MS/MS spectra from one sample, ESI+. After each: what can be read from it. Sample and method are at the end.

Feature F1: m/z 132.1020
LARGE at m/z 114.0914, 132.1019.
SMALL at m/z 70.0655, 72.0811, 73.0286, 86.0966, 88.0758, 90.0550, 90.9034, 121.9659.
Likely formula C6H13NO2 ([M+H]+, ion C6H14NO2+). Observed at 8.5 min.
Peak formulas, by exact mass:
- 70.0655: C4H8N+ (C2H6O2 lost)
- 72.0811: C4H10N+ (C2H4O2 lost)
- 73.0286: C3H5O2+ (C3H9N lost)
- 86.0966: C5H12N+ (CH2O2 lost)
- 88.0758: C4H10NO+ (C2H4O lost)
- 90.0550: C3H8NO2+ (C3H6 lost)
- 114.0914: C6H12NO+ (H2O lost)
- 132.1019: C6H14NO2+ precursor

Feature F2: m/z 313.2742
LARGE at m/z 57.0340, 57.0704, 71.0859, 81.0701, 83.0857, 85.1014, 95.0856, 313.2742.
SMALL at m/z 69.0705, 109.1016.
Ion formula C19H37O3+; adduct and structure open. Observed at 7.7 min.
Peak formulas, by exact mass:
- 57.0340: C3H5O+
- 57.0704: C4H9+
- 69.0705: C5H9+
- 71.0859: C5H11+
- 81.0701: C6H9+
- 83.0857: C6H11+
- 85.1014: C6H13+
- 95.0856: C7H11+
- 109.1016: C8H13+
- 313.2742: C19H37O3+ precursor

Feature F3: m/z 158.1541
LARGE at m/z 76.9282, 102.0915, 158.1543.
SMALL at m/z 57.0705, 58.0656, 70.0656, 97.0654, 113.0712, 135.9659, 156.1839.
Likely formula C9H19NO ([M+H]+, ion C9H20NO+). Observed at 8.3 min.
Peak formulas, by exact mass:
- 57.0705: C4H9+
- 58.0656: C3H8N+
- 70.0656: C4H8N+ (C5H12O lost)
- 102.0915: C5H12NO+ (C4H8 lost)
- 158.1543: C9H20NO+ precursor

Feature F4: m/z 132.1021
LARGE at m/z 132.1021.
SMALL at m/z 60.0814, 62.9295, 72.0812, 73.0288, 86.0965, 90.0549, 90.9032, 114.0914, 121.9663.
Likely formula C6H13NO2 ([M+H]+, ion C6H14NO2+). Observed at 7.5 min.
Peak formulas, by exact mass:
- 60.0814: C3H10N+ (C3H4O2 lost)
- 72.0812: C4H10N+ (C2H4O2 lost)
- 73.0288: C3H5O2+ (C3H9N lost)
- 86.0965: C5H12N+ (CH2O2 lost)
- 90.0549: C3H8NO2+ (C3H6 lost)
- 114.0914: C6H12NO+ (H2O lost)
- 132.1021: C6H14NO2+ precursor

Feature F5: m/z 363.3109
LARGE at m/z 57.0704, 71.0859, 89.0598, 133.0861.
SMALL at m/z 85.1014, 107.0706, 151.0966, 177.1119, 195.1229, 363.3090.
[M+H]+ of 3,6,9,12-Tetraoxatetracosan-1-ol (C20H42O5); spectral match. C(COCCO)OCCOCCOCCCCCCCCCCCC The spectrum does not place double bonds or branches. Observed at 7.1 min.
Peak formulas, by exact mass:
- 57.0704: C4H9+
- 71.0859: C5H11+
- 85.1014: C6H13+
- 107.0706: C4H11O3+
- 151.0966: C6H15O4+
- 195.1229: C8H19O5+
- 363.3090: C20H43O5+ precursor

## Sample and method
MS platform: Q Exactive
Preparation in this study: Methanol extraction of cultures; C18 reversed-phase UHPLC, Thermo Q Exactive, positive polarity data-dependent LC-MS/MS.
Study design: Cheese-associated bacterial cultures were grown under different levels of iron limitation, with and without added iron, and extracted with methanol to look for siderophores. Cultures of two isolates and a CCA medium series are compared across dilution levels of the medium.
Run type: medium control
Dataset: Cheese culture extracts 20190516
Tags: cheese, bacteria, siderophore
